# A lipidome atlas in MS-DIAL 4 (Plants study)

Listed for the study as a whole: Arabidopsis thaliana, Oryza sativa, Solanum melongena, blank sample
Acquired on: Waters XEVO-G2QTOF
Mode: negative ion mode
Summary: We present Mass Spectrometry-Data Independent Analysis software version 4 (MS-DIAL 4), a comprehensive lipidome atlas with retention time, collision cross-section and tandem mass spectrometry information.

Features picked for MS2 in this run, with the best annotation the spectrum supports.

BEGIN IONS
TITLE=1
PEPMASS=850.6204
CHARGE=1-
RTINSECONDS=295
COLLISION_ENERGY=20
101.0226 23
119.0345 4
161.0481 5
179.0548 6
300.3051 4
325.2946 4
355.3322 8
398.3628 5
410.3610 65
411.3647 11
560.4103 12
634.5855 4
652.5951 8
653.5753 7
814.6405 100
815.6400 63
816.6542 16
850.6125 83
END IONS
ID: [M+Cl]- of HexCer 40:1;O4, C46H89NO10.
Peak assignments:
- 850.6125 C46H89ClNO10- (precursor)
- 814.6405 C46H88NO10- (loss of HCl)
- 560.4103 C31H59ClNO5-
- 410.3610 C25H48NO3-
- 398.3628 C24H48NO3-
- 179.0548 C6H11O6-

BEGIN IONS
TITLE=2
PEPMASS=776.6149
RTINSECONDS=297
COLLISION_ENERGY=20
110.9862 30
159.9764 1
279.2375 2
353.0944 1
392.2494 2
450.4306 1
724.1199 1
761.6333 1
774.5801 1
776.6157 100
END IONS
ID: No confident match or formula.

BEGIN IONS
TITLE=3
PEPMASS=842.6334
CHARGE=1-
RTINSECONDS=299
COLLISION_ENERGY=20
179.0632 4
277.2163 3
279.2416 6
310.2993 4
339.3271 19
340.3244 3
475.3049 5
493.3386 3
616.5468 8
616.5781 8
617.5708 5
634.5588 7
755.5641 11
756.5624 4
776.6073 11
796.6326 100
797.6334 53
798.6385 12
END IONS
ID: The ion is C47H88NO11-.
Peak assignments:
- 796.6326 C46H86NO9- (loss of CH2O2)
- 776.6073 C46H82NO8- (loss of CH6O3)
- 755.5641 C43H79O10- (loss of C4H9NO)
- 634.5588 C36H76NO7-
- 616.5781 C44H74N-
- 616.5468 C36H74NO6-
- 339.3271 C22H43O2-

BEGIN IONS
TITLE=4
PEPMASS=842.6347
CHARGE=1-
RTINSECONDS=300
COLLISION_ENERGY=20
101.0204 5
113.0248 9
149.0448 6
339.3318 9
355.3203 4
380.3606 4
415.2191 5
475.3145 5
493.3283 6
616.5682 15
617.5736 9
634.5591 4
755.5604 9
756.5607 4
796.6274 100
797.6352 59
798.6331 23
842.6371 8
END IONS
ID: The ion is C47H88NO11-.
Peak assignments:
- 842.6371 C47H88NO11- (precursor)
- 796.6274 C46H86NO9- (loss of CH2O2)
- 634.5591 C36H76NO7-
- 617.5736 C37H77O6-
- 616.5682 C40H74NO3-
- 415.2191 C17H35O11-
- 355.3203 C22H43O3-
- 149.0448 C5H9O5-
- 113.0248 C5H5O3-

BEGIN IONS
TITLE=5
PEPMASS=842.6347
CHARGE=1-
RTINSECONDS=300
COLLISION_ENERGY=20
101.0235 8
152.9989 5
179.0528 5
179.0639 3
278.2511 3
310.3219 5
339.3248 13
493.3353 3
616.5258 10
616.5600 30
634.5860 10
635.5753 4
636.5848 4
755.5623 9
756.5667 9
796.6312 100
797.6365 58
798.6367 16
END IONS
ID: The ion is C47H88NO11-. Class: Sphingolipids.
Peak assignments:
- 796.6312 C46H86NO9- (loss of CH2O2)
- 756.5667 C42H78NO10- (loss of C5H10O)
- 755.5623 C43H79O10- (loss of C4H9NO)
- 635.5753 C44H75O2-
- 616.5258 C39H70NO4-
- 339.3248 C22H43O2-
- 101.0235 C4H5O3-

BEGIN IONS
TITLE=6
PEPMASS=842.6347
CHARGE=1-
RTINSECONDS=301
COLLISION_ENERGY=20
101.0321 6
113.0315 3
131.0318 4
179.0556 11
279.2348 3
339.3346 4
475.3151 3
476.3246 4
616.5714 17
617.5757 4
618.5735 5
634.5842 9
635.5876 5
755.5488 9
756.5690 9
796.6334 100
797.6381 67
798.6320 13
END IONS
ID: The ion is C47H88NO11-.
Peak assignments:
- 796.6334 C46H86NO9- (loss of CH2O2)
- 756.5690 C42H78NO10- (loss of C5H10O)
- 616.5714 C40H74NO3-
- 179.0556 C6H11O6-

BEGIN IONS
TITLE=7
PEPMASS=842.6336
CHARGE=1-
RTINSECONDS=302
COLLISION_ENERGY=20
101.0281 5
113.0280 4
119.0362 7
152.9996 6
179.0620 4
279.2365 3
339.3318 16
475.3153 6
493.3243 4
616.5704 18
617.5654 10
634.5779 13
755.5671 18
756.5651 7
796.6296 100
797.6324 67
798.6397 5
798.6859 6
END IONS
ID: The ion is C47H88NO11-.
Peak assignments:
- 798.6397 C46H88NO9- (loss of CO2)
- 796.6296 C46H86NO9- (loss of CH2O2)
- 756.5651 C42H78NO10- (loss of C5H10O)
- 755.5671 C43H79O10- (loss of C4H9NO)
- 634.5779 C40H76NO4-
- 617.5654 C44H73O-
- 616.5704 C40H74NO3-
- 119.0362 C4H7O4-

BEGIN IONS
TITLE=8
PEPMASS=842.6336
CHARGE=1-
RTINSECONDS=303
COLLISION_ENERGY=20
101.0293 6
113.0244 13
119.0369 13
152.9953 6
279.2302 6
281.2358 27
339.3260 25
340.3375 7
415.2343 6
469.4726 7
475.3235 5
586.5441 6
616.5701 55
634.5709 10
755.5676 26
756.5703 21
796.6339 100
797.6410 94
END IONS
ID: The ion is C47H88NO11-. Class: Sphingolipids.
Peak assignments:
- 796.6339 C46H86NO9- (loss of CH2O2)
- 756.5703 C42H78NO10- (loss of C5H10O)
- 755.5676 C43H79O10- (loss of C4H9NO)
- 616.5701 C40H74NO3-
- 586.5441 C35H72NO5-
- 475.3235 C25H47O8-
- 415.2343 C21H35O8-
- 339.3260 C22H43O2-
- 279.2302 C18H31O2-
- 113.0244 C5H5O3-

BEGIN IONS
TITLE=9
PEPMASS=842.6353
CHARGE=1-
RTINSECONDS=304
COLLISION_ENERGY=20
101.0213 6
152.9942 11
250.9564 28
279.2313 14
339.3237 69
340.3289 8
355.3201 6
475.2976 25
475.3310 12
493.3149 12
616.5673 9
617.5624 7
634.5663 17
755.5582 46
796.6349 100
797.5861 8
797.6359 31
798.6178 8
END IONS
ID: [M+HCOO]- of HexCer 40:2;O3, C46H87NO9.
Peak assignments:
- 797.5861 C45H81O11- (loss of C2H7N)
- 796.6349 C46H86NO9- (loss of CH2O2)
- 634.5663 C36H76NO7-
- 617.5624 C44H73O-
- 616.5673 C40H74NO3-
- 475.3310 C25H47O8-
- 355.3201 C22H43O3-
- 339.3237 C22H43O2-
- 279.2313 C18H31O2-

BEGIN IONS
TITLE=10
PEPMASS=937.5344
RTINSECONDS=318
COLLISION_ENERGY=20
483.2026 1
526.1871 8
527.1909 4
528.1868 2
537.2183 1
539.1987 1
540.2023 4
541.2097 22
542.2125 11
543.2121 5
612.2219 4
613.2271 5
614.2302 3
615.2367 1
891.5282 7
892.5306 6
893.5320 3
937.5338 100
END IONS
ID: Unknown.

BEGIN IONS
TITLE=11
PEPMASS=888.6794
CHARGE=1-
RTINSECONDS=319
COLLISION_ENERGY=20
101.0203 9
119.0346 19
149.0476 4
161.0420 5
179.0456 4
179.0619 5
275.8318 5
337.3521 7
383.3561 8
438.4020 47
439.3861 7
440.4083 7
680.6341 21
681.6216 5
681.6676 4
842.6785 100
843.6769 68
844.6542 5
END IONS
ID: Ion C49H94NO12-, likely [M+HCOO]- of C48H93NO10; structure open. Class: Sphingolipids.
Peak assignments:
- 844.6542 C47H90NO11- (loss of C2H4O)
- 842.6785 C48H92NO10- (loss of CH2O2)
- 681.6216 C46H81O3-
- 680.6341 C46H82NO2-
- 119.0346 C4H7O4-

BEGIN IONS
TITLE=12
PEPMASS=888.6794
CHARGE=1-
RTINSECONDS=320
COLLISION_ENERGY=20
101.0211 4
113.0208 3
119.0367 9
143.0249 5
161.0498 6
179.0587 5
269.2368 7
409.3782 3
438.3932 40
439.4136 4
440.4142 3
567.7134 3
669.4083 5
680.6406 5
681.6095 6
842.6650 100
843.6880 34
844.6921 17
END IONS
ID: Ion C49H94NO12-, likely [M+HCOO]- of C48H93NO10; structure open. Class: Sphingolipids.
Peak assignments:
- 844.6921 C48H94NO10- (loss of CO2)
- 842.6650 C48H92NO10- (loss of CH2O2)
- 681.6095 C42H81O6-
- 680.6406 C46H82NO2-
- 438.3932 C27H52NO3-

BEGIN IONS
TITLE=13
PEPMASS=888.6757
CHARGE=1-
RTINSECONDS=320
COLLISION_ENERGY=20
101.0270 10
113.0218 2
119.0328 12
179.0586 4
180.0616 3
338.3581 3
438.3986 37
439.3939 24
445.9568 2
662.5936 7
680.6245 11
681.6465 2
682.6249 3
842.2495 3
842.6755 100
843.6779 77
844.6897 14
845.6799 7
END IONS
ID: Ion C49H94NO12-, likely [M+HCOO]- of C48H93NO10; structure open. Class: Sphingolipids.
Peak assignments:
- 845.6799 C48H93O11- (loss of HNCO)
- 844.6897 C48H94NO10- (loss of CO2)
- 842.6755 C48H92NO10- (loss of CH2O2)
- 680.6245 C42H82NO5-
- 662.5936 C38H80NO7-
- 439.3939 C31H51O-
- 438.3986 C27H52NO3-

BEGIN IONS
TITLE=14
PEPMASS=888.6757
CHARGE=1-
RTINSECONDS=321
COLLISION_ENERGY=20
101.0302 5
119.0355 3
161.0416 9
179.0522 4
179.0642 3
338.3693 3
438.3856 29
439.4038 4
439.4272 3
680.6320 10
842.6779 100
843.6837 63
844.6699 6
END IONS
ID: Ion C49H94NO12-, likely [M+HCOO]- of C48H93NO10; structure open.
Peak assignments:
- 842.6779 C48H92NO10- (loss of CH2O2)
- 680.6320 C46H82NO2-

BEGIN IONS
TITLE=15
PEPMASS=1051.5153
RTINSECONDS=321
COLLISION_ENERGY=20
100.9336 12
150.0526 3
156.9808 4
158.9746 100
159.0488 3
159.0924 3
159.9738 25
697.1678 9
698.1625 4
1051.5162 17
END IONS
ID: No annotation.

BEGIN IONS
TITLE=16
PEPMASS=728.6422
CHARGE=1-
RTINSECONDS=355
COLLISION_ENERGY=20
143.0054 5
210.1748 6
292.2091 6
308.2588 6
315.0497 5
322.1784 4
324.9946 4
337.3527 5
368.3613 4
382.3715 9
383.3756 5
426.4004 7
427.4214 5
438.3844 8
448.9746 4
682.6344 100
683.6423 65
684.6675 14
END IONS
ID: The ion is C43H86NO7-.
Peak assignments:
- 682.6344 C42H84NO5- (loss of CH2O2)
- 382.3715 C24H48NO2-
- 308.2588 C19H34NO2-
- 292.2091 C21H26N-

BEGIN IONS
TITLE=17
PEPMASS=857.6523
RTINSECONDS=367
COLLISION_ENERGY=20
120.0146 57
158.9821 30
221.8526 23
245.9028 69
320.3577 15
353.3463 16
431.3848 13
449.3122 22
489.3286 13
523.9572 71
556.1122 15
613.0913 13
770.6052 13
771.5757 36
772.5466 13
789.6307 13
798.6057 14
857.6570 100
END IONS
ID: No annotation.

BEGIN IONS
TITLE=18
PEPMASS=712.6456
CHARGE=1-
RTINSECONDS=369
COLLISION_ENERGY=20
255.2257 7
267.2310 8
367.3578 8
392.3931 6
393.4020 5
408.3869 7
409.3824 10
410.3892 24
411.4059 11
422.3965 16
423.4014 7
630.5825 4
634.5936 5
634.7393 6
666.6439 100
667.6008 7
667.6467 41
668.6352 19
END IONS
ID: The ion is C43H86NO6-. Class: Sphingolipids.
Peak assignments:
- 666.6439 C42H84NO4- (loss of CH2O2)
- 630.5825 C41H76NO3- (loss of C2H10O3)
- 422.3965 C27H52NO2-
- 408.3869 C26H50NO2-
- 392.3931 C26H50NO-
- 367.3578 C24H47O2-
- 267.2310 C17H31O2-

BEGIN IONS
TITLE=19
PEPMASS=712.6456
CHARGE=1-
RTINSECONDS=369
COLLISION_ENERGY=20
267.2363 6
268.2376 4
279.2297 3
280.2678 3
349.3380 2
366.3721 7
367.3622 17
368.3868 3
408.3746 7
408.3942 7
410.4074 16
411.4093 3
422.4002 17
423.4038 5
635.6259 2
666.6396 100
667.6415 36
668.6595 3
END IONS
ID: The ion is C43H86NO6-.
Peak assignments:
- 666.6396 C42H84NO4- (loss of CH2O2)
- 422.4002 C27H52NO2-
- 366.3721 C24H48NO-

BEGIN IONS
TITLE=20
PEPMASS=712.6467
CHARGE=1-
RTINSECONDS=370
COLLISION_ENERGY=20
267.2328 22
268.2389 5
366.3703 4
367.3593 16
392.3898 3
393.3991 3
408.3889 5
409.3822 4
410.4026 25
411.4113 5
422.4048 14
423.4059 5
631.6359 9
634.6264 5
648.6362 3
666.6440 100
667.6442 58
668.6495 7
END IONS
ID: The ion is C43H86NO6-.
Peak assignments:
- 666.6440 C42H84NO4- (loss of CH2O2)
- 410.4026 C26H52NO2-
- 367.3593 C24H47O2-
- 267.2328 C17H31O2-
